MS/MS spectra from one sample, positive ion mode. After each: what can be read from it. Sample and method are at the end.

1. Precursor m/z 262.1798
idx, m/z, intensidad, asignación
1, 57.070, 77, C4H9+
2, 58.066, 264, C3H8N+
3, 90.977, 22, 
4, 175.210, 17, 
5, 189.091, 32, C12H13O2+ (C4H11N lost)
6, 204.113, 18, 
7, 245.153, 25, C16H21O2+ (NH3 lost)
8, 252.096, 18, 
9, 262.180, 999, precursor
Annotation: Composition C16H24NO2+; not identified further. Retention time: 14.1 min.

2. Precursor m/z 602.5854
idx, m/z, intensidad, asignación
1, 82.065, 38, 
2, 250.253, 45, C17H32N+
3, 262.252, 233, C18H32N+
4, 264.268, 999, C18H34N+
5, 265.272, 130, 
6, 282.277, 41, C18H36NO+
7, 310.024, 35, 
8, 420.000, 32, 
9, 444.796, 40, 
Annotation: ceramide; Cer 18:1;O2/22:1; C40H77NO3; [M+H-H2O]+. Retention time: 11.3 min.

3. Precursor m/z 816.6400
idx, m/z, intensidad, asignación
1, 58.074, 36, 
2, 86.097, 138, C5H12N+
3, 120.966, 198, 
4, 164.009, 214, 
5, 184.073, 999, C5H15NO4P+
6, 515.261, 36, 
Annotation: Ion C46H91NO8P+, likely [M+H]+ of C46H90NO8P; structure open. Retention time: 14.1 min.

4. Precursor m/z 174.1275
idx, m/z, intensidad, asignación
1, 73.022, 25, 
2, 118.065, 28, C8H8N+ (C4H8 lost)
3, 118.967, 129, 
4, 131.074, 28, 
5, 132.081, 256, C9H10N+ (C3H6 lost)
6, 133.076, 33, 
7, 151.941, 50, 
8, 158.071, 27, 
9, 159.104, 57, C11H13N+•
10, 174.128, 999, precursor
Annotation: Composition C12H16N+; not identified further. Retention time: 11.6 min.
Structure candidates for C12H15N [M+H]+, most likely first: 2,2,4-Trimethyl-1,2-dihydroquinoline, CC1=CC(C)(C)Nc2ccccc21: 37%; other: 63%

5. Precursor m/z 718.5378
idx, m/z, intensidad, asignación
1, 55.055, 136, C4H7+
2, 57.070, 414, C4H9+
3, 67.055, 229, C5H7+
4, 69.070, 346, C5H9+
5, 71.086, 316, C5H11+
6, 81.070, 398, C6H9+
7, 83.086, 352, C6H11+
8, 85.101, 156, C6H13+
9, 95.085, 539, C7H11+
10, 97.101, 211, C7H13+
11, 109.101, 281, C8H13+
12, 121.101, 100, C9H13+
13, 123.117, 122, C9H15+
14, 135.117, 152, C10H15+
15, 184.074, 205, C5H15NO4P+
16, 308.295, 85, C20H38NO+
17, 577.519, 999, C37H69O4+ (C2H8NO4P lost)
18, 578.522, 223, 
Annotation: Composition C39H77NO8P+; not identified further. Class: Glycerophospholipids. Retention time: 14.4 min.

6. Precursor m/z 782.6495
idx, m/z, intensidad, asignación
1, 86.096, 62, 
2, 146.983, 32, 
3, 184.073, 749, 
4, 252.268, 136, C17H34N+
5, 264.269, 999, C18H34N+
6, 265.272, 44, 
7, 282.277, 43, 
8, 349.198, 36, 
9, 453.541, 36, 
10, 458.977, 38, 
11, 602.591, 39, 
12, 638.741, 37, 
13, 773.435, 38, 
Annotation: Level 3: HexCer 18:1;O2/22:1 | C46H87NO8 | [M+H]+. Retention time: 13.3 min.

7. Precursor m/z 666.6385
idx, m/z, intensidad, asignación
1, 53.931, 31, 
2, 137.956, 38, 
3, 192.851, 39, 
4, 252.268, 206, C17H34N+
5, 264.268, 999, C18H34N+
6, 265.273, 66, 
7, 282.278, 46, C18H36NO+
8, 311.294, 365, C20H39O2+
9, 372.100, 38, 
10, 379.340, 41, 
11, 417.208, 43, 
12, 509.090, 44, 
13, 528.304, 52, 
14, 651.730, 46, 
Annotation: Ion C42H84NO4+, likely [M+H]+ of C42H83NO4; structure open. Retention time: 11.5 min.

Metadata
Mass spectrometer: Q Exactive
Run type: blank
Title: ABX 3D Mouse Plates 22-28
Accession: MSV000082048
